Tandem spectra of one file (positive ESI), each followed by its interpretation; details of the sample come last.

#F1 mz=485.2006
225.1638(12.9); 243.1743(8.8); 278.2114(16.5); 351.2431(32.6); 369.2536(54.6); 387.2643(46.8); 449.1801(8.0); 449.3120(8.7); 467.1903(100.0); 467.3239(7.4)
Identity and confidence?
No confident match or formula. RT = 55.1 min

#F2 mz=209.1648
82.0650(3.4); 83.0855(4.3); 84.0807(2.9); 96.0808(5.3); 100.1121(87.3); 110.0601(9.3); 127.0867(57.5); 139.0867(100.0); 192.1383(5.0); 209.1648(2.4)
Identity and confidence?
Ion C12H21N2O+, likely [M+H]+ of C12H20N2O; structure open. (p = 0.92). RT = 56.6 min.
Peak assignments: 209.1648 precursor; 192.1383 C12H18NO+ (NH3 lost); 139.0867 C7H11N2O+ (C5H10 lost); 127.0867 C6H11N2O+ (C6H10 lost); 110.0601 C6H8NO+ (C6H13N lost); 100.1121 C6H14N+ (C6H7NO lost); 96.0808 C6H10N+ (C6H11NO lost); 83.0855 C6H11+ (C6H10N2O lost)

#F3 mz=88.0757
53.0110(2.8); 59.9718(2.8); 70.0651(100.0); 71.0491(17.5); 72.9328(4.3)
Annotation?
Ion C4H10NO+, likely [M+H]+ of C4H9NO; structure open. (p = 0.93). RT = 50.5 min.
Peak assignments: 71.0491 C4H7O+ (NH3 lost); 70.0651 C4H8N+ (H2O lost)
Ranked candidates for C4H9NO [M+H]+: 2-methylazetidin-2-ol, CC1(O)CCN1 0.18; 3-aminobut-3-en-2-ol, C=C(N)C(C)O 0.17; 3-methylazetidin-2-ol, CC1CNC1O 0.06; none of these 0.59

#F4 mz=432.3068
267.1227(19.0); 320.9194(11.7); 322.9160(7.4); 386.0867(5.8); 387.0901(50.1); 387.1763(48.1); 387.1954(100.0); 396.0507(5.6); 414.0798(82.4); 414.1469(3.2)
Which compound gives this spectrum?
Unassigned. RT = 54.5 min

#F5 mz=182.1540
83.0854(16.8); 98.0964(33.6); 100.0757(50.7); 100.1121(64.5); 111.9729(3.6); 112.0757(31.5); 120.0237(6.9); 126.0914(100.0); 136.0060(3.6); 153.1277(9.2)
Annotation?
Ion C11H20NO+, likely [M+H]+ of C11H19NO; structure open. (p = 0.91). RT = 51.4 min.
Peak assignments: 153.1277 C10H17O+ (CH3N lost); 126.0914 C7H12NO+ (C4H8 lost); 112.0757 C6H10NO+ (C5H10 lost); 100.1121 C6H14N+ (C5H6O lost); 100.0757 C5H10NO+ (C6H10 lost); 98.0964 C6H12N+ (C5H8O lost); 83.0854 C6H11+ (C5H9NO lost)

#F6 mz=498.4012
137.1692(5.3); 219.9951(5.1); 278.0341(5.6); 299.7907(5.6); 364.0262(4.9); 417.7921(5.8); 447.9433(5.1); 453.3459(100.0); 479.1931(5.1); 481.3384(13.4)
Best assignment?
Unassigned. RT = 55.8 min

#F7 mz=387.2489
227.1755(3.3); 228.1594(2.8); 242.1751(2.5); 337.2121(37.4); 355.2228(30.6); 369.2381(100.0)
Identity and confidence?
Ion C19H35N2O6+, likely [M+H]+ of C19H34N2O6; structure open. (p = 0.99). RT = 56.0 min.
Peak assignments: 369.2381 C19H33N2O5+ (H2O lost); 355.2228 C18H31N2O5+ (CH4O lost); 337.2121 C18H29N2O4+ (CH6O2 lost)
Ranked candidates for C19H34N2O6 [M+H]+: COC(=O)CCCCC(=O)NCCCCCCNC(=O)CCCCC(=O)O (in silico) 0.14; none of these 0.86

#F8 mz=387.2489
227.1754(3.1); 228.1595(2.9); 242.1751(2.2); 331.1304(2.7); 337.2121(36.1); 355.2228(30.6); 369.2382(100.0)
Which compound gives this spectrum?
Ion C19H35N2O6+, likely [M+H]+ of C19H34N2O6; structure open. (p = 0.99). RT = 58.2 min.
Peak assignments: 369.2382 C19H33N2O5+ (H2O lost); 355.2228 C18H31N2O5+ (CH4O lost); 337.2121 C18H29N2O4+ (CH6O2 lost)
Ranked candidates for C19H34N2O6 [M+H]+: COC(=O)CCCCC(=O)NCCCCCCNC(=O)CCCCC(=O)O (in silico) 0.14; none of these 0.86

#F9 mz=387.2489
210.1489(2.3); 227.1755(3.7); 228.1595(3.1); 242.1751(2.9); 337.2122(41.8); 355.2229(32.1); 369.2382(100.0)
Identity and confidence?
Ion C19H35N2O6+, likely [M+H]+ of C19H34N2O6; structure open. (p = 0.99). RT = 50.5 min.
Peak assignments: 369.2382 C19H33N2O5+ (H2O lost); 355.2229 C18H31N2O5+ (CH4O lost); 337.2122 C18H29N2O4+ (CH6O2 lost)
Ranked candidates for C19H34N2O6 [M+H]+: COC(=O)CCCCC(=O)NCCCCCCNC(=O)CCCCC(=O)O (in silico) 0.14; none of these 0.86

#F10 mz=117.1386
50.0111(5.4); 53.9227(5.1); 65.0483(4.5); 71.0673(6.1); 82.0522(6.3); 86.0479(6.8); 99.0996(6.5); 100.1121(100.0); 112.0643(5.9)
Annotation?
Ion C6H17N2+, likely [M+H]+ of C6H16N2; structure open. Likely class: Organonitrogen compounds. (p = 0.99). RT = 54.2 min.
Peak assignments: 100.1121 C6H14N+ (NH3 lost)
Ranked candidates for C6H16N2 [M+H]+: 1,6-Hexanediamine, NCCCCCCN 0.47; N',N'-diethylethane-1,2-diamine, CCN(CC)CCN 0.07; 2-ethylbutane-1,3-diamine, CCC(CN)C(C)N 0.05; none of these 0.41

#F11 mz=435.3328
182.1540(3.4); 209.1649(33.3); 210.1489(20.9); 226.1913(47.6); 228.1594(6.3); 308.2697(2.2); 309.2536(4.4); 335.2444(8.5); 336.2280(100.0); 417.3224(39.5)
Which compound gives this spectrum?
Composition C24H43N4O3+; not identified further. Another ion of the same compound would help confirm this. (p = 0.96). RT = 55.4 min.
Peak assignments: 417.3224 C24H41N4O2+ (H2O lost); 336.2280 C18H30N3O3+ (C6H13N lost); 335.2444 C18H31N4O2+ (C6H12O lost); 309.2536 C18H33N2O2+ (C6H10N2O lost); 228.1594 C12H22NO3+; 226.1913 C12H24N3O+; 210.1489 C12H20NO2+; 209.1649 C12H21N2O+

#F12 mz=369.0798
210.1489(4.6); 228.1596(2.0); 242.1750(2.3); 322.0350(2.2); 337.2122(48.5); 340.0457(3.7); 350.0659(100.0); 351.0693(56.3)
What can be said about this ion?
Not annotated. RT = 53.5 min

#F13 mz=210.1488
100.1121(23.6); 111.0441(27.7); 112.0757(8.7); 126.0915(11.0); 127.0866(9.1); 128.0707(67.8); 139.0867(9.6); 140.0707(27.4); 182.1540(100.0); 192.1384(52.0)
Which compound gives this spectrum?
Composition C12H20NO2+; not identified further. (p = 0.99). RT = 51.2 min.
Peak assignments: 192.1384 C12H18NO+ (H2O lost); 182.1540 C11H20NO+ (CO lost); 140.0707 C7H10NO2+ (C5H10 lost); 128.0707 C6H10NO2+ (C6H10 lost); 126.0915 C7H12NO+ (C5H8O lost); 112.0757 C6H10NO+ (C6H10O lost); 111.0441 C6H7O2+ (C6H13N lost); 100.1121 C6H14N+ (C6H6O2 lost)

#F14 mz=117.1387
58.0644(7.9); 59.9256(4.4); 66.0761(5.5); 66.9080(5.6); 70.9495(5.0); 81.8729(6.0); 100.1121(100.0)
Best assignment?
Ion C6H17N2+, likely [M+H]+ of C6H16N2; structure open. Likely class: Organonitrogen compounds. (p = 0.99). RT = 53.1 min.
Peak assignments: 100.1121 C6H14N+ (NH3 lost); 58.0644 C3H8N+ (C3H9N lost)
Ranked candidates for C6H16N2 [M+H]+: 1,6-Hexanediamine, NCCCCCCN 0.26; 2-propan-2-ylpropane-1,3-diamine, CC(C)C(CN)CN 0.04; none of these 0.70

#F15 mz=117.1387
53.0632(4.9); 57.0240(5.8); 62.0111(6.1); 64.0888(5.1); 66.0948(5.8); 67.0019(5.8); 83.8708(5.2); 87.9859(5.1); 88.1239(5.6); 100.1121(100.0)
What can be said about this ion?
Ion C6H17N2+, likely [M+H]+ of C6H16N2; structure open. Likely class: Organonitrogen compounds. (p = 0.99). RT = 58.5 min.
Peak assignments: 100.1121 C6H14N+ (NH3 lost)
Ranked candidates for C6H16N2 [M+H]+: 1,6-Hexanediamine, NCCCCCCN 0.47; N',N'-diethylethane-1,2-diamine, CCN(CC)CCN 0.06; 2-ethylbutane-1,3-diamine, CCC(CN)C(C)N 0.05; none of these 0.42

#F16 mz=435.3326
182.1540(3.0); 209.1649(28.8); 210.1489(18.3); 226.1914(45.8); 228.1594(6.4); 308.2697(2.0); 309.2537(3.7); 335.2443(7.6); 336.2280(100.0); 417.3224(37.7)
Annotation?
Composition C24H43N4O3+; not identified further. Another ion of the same compound would help confirm this. (p = 0.96). RT = 57.5 min.
Peak assignments: 417.3224 C24H41N4O2+ (H2O lost); 336.2280 C18H30N3O3+ (C6H13N lost); 335.2443 C18H31N4O2+ (C6H12O lost); 228.1594 C12H22NO3+; 226.1914 C12H24N3O+; 210.1489 C12H20NO2+; 209.1649 C12H21N2O+

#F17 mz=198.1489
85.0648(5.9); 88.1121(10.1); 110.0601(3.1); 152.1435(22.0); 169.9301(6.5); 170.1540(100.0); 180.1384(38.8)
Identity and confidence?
Composition C11H20NO2+; not identified further. (p = 0.99). RT = 54.4 min.
Peak assignments: 180.1384 C11H18NO+ (H2O lost); 170.1540 C10H20NO+ (CO lost); 152.1435 C10H18N+ (CH2O2 lost); 88.1121 C5H14N+ (C6H6O2 lost); 85.0648 C5H9O+ (C6H11NO lost)

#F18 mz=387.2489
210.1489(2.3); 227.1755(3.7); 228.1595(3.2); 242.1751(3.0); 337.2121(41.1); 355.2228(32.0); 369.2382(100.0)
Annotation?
Ion C19H35N2O6+, likely [M+H]+ of C19H34N2O6; structure open. (p = 0.99). RT = 52.7 min.
Peak assignments: 369.2382 C19H33N2O5+ (H2O lost); 355.2228 C18H31N2O5+ (CH4O lost); 337.2121 C18H29N2O4+ (CH6O2 lost)
Ranked candidates for C19H34N2O6 [M+H]+: COC(=O)CCCCC(=O)NCCCCCCNC(=O)CCCCC(=O)O (in silico) 0.14; none of these 0.86

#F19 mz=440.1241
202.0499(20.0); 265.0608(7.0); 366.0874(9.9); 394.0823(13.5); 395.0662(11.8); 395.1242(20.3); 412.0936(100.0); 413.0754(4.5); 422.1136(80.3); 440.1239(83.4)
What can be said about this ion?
Ion C25H18N3O5+, likely [M+H]+ of C25H17N3O5; structure open. (p = 0.92). RT = 54.5 min.
Peak assignments: 440.1239 precursor; 422.1136 C25H16N3O4+ (H2O lost); 412.0936 C23H14N3O5+ (C2H4 lost); 395.1242 C24H17N3O3+•; 394.0823 C23H12N3O4+ (C2H6O lost); 366.0874 C22H12N3O3+ (C3H6O2 lost); 265.0608 C15H9N2O3+ (C10H9NO2 lost); 202.0499 C11H8NO3+

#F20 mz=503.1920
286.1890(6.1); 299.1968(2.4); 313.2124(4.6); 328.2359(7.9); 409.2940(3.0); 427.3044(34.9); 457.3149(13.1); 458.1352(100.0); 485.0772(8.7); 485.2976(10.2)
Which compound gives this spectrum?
No confident match or formula. RT = 50.7 min

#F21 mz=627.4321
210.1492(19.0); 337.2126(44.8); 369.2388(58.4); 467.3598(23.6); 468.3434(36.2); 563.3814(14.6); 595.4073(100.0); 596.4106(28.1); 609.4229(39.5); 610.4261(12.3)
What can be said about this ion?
Ion C32H59N4O8+, likely [M+H]+ of C32H58N4O8; structure open. Likely class: Fatty Acyls. (p = 0.99). RT = 52.0 min.
Peak assignments: 609.4229 C32H57N4O7+ (H2O lost); 595.4073 C31H55N4O7+ (CH4O lost); 563.3814 C30H51N4O6+ (C2H8O2 lost); 468.3434 C25H46N3O5+ (C7H13NO3 lost); 369.2388 C19H33N2O5+; 337.2126 C18H29N2O4+; 210.1492 C12H20NO2+
Ranked candidates for C32H58N4O8 [M+H]+: COC(=O)CCCCC(=O)NCCCCCCNC(=O)CCCCC(=O)NCCCCCCNC(=O)CCCCC(=O)OC (in silico) 0.15; none of these 0.85

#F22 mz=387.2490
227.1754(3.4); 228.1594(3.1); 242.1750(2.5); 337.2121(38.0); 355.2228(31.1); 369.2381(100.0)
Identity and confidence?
Ion C19H35N2O6+, likely [M+H]+ of C19H34N2O6; structure open. (p = 0.99). RT = 57.1 min.
Peak assignments: 369.2381 C19H33N2O5+ (H2O lost); 355.2228 C18H31N2O5+ (CH4O lost); 337.2121 C18H29N2O4+ (CH6O2 lost)
Ranked candidates for C19H34N2O6 [M+H]+: COC(=O)CCCCC(=O)NCCCCCCNC(=O)CCCCC(=O)O (in silico) 0.14; none of these 0.86

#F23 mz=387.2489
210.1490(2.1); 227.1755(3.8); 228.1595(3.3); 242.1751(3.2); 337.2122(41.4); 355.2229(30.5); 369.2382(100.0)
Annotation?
Ion C19H35N2O6+, likely [M+H]+ of C19H34N2O6; structure open. (p = 0.99). RT = 53.9 min.
Peak assignments: 369.2382 C19H33N2O5+ (H2O lost); 355.2229 C18H31N2O5+ (CH4O lost); 337.2122 C18H29N2O4+ (CH6O2 lost)
Ranked candidates for C19H34N2O6 [M+H]+: COC(=O)CCCCC(=O)NCCCCCCNC(=O)CCCCC(=O)O (in silico) 0.14; none of these 0.86

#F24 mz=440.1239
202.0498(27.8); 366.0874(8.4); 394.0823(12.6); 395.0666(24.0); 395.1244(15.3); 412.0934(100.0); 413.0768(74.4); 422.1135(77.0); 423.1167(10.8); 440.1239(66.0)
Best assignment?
Ion C25H18N3O5+, likely [M+H]+ of C25H17N3O5; structure open. (p = 0.90). RT = 50.4 min.
Peak assignments: 440.1239 precursor; 422.1135 C25H16N3O4+ (H2O lost); 412.0934 C23H14N3O5+ (C2H4 lost); 395.1244 C24H17N3O3+•; 394.0823 C23H12N3O4+ (C2H6O lost); 366.0874 C22H12N3O3+ (C3H6O2 lost); 202.0498 C11H8NO3+

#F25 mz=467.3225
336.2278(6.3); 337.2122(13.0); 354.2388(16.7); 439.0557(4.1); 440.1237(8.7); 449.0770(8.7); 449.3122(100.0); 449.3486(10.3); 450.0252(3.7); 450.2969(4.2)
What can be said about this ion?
Composition C24H43N4O5+; not identified further. (p = 0.99). RT = 55.1 min.
Peak assignments: 450.2969 C24H40N3O5+ (NH3 lost); 449.3122 C24H41N4O4+ (H2O lost); 354.2388 C18H32N3O4+ (C6H11NO lost); 337.2122 C18H29N2O4+ (C6H14N2O lost); 336.2278 C18H30N3O3+ (C6H13NO2 lost)

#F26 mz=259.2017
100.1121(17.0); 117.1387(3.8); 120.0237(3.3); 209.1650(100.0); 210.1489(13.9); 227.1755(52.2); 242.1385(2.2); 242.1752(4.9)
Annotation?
Composition C13H27N2O3+; not identified further. Likely class: Fatty Acyls. May be an in-source fragment. (p = 0.99). RT = 50.3 min.
Peak assignments: 242.1752 C13H24NO3+ (NH3 lost); 227.1755 C12H23N2O2+ (CH4O lost); 210.1489 C12H20NO2+ (CH7NO lost); 209.1650 C12H21N2O+ (CH6O2 lost); 100.1121 C6H14N+ (C7H13NO3 lost)

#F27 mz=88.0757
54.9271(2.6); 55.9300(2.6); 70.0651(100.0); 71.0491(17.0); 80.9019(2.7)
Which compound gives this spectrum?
Ion C4H10NO+, likely [M+H]+ of C4H9NO; structure open. (p = 0.93). RT = 51.6 min.
Peak assignments: 71.0491 C4H7O+ (NH3 lost); 70.0651 C4H8N+ (H2O lost)
Ranked candidates for C4H9NO [M+H]+: 2-methylazetidin-2-ol, CC1(O)CCN1 0.18; 3-aminobut-3-en-2-ol, C=C(N)C(C)O 0.16; 3-methylazetidin-2-ol, CC1CNC1O 0.07; 2-(1-Aziridinyl)ethanol, OCCN1CC1 0.03; none of these 0.56

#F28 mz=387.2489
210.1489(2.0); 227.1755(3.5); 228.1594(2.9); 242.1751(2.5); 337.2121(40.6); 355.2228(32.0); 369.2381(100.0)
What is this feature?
Ion C19H35N2O6+, likely [M+H]+ of C19H34N2O6; structure open. (p = 0.99). RT = 55.0 min.
Peak assignments: 369.2381 C19H33N2O5+ (H2O lost); 355.2228 C18H31N2O5+ (CH4O lost); 337.2121 C18H29N2O4+ (CH6O2 lost)
Ranked candidates for C19H34N2O6 [M+H]+: COC(=O)CCCCC(=O)NCCCCCCNC(=O)CCCCC(=O)O (in silico) 0.14; none of these 0.86

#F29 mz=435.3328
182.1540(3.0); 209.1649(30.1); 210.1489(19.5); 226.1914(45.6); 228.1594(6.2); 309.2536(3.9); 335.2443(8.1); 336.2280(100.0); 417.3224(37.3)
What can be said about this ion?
Composition C24H43N4O3+; not identified further. Another ion of the same compound would help confirm this. (p = 0.95). RT = 58.6 min.
Peak assignments: 417.3224 C24H41N4O2+ (H2O lost); 336.2280 C18H30N3O3+ (C6H13N lost); 335.2443 C18H31N4O2+ (C6H12O lost); 228.1594 C12H22NO3+; 226.1914 C12H24N3O+; 210.1489 C12H20NO2+; 209.1649 C12H21N2O+

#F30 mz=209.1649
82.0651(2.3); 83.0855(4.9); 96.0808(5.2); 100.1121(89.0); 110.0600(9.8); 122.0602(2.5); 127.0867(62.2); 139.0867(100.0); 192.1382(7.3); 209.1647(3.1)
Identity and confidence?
Composition C12H21N2O+; not identified further. (p = 1.00). RT = 55.3 min.
Peak assignments: 209.1647 precursor; 192.1382 C12H18NO+ (NH3 lost); 139.0867 C7H11N2O+ (C5H10 lost); 127.0867 C6H11N2O+ (C6H10 lost); 110.0600 C6H8NO+ (C6H13N lost); 100.1121 C6H14N+ (C6H7NO lost); 96.0808 C6H10N+ (C6H11NO lost); 83.0855 C6H11+ (C6H10N2O lost)

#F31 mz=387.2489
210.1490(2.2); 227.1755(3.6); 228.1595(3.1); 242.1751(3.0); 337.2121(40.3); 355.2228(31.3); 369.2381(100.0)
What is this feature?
Ion C19H35N2O6+, likely [M+H]+ of C19H34N2O6; structure open. (p = 0.99). RT = 51.6 min.
Peak assignments: 369.2381 C19H33N2O5+ (H2O lost); 355.2228 C18H31N2O5+ (CH4O lost); 337.2121 C18H29N2O4+ (CH6O2 lost)
Ranked candidates for C19H34N2O6 [M+H]+: COC(=O)CCCCC(=O)NCCCCCCNC(=O)CCCCC(=O)O (in silico) 0.14; none of these 0.86

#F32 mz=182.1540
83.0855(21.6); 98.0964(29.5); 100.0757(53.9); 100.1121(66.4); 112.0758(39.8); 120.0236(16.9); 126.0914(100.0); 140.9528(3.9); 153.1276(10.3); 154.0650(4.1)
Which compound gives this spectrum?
Ion C11H20NO+, likely [M+H]+ of C11H19NO; structure open. (p = 0.91). RT = 50.2 min.
Peak assignments: 153.1276 C10H17O+ (CH3N lost); 126.0914 C7H12NO+ (C4H8 lost); 112.0758 C6H10NO+ (C5H10 lost); 100.1121 C6H14N+ (C5H6O lost); 100.0757 C5H10NO+ (C6H10 lost); 98.0964 C6H12N+ (C5H8O lost); 83.0855 C6H11+ (C5H9NO lost)

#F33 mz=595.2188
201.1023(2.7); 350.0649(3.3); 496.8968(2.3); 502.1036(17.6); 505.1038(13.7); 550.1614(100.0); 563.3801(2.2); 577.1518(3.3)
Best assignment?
No annotation. RT = 56.1 min

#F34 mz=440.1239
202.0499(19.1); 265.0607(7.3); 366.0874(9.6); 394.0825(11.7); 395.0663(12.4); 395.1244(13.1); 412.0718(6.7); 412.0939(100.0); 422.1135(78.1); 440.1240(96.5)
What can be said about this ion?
Ion C25H18N3O5+, likely [M+H]+ of C25H17N3O5; structure open. (p = 0.92). RT = 58.6 min.
Peak assignments: 440.1240 precursor; 422.1135 C25H16N3O4+ (H2O lost); 412.0939 C23H14N3O5+ (C2H4 lost); 395.1244 C24H17N3O3+•; 394.0825 C23H12N3O4+ (C2H6O lost); 366.0874 C22H12N3O3+ (C3H6O2 lost); 265.0607 C15H9N2O3+ (C10H9NO2 lost); 202.0499 C11H8NO3+

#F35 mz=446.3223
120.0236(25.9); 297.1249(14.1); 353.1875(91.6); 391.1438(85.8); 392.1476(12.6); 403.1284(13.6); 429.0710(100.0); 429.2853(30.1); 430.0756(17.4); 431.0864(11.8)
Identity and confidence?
Unassigned. RT = 51.0 min

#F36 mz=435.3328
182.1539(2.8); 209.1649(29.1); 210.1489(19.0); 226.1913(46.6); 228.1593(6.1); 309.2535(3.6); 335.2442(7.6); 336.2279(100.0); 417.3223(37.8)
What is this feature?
Composition C24H43N4O3+; not identified further. Another ion of the same compound would help confirm this. (p = 0.96). RT = 56.5 min.
Peak assignments: 417.3223 C24H41N4O2+ (H2O lost); 336.2279 C18H30N3O3+ (C6H13N lost); 335.2442 C18H31N4O2+ (C6H12O lost); 228.1593 C12H22NO3+; 226.1913 C12H24N3O+; 210.1489 C12H20NO2+; 209.1649 C12H21N2O+

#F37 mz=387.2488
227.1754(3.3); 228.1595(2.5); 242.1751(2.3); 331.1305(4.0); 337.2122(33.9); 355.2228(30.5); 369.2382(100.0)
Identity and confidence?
Ion C19H35N2O6+, likely [M+H]+ of C19H34N2O6; structure open. (p = 0.99). RT = 59.2 min.
Peak assignments: 369.2382 C19H33N2O5+ (H2O lost); 355.2228 C18H31N2O5+ (CH4O lost); 337.2122 C18H29N2O4+ (CH6O2 lost)
Ranked candidates for C19H34N2O6 [M+H]+: COC(=O)CCCCC(=O)NCCCCCCNC(=O)CCCCC(=O)O (in silico) 0.14; none of these 0.86

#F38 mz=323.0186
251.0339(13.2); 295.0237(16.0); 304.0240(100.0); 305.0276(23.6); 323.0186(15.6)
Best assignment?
Not annotated. RT = 54.6 min

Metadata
Source given for the study: environmental samples
Instrument: LTQ Orbitrap Velos Pro
Material: stream water
Setting: East Elk stream
Treatment: DBNPA biocide
Health: hydraulic fracturing unimpacted
Microcosm type: biotic
Time: day 7
Dataset: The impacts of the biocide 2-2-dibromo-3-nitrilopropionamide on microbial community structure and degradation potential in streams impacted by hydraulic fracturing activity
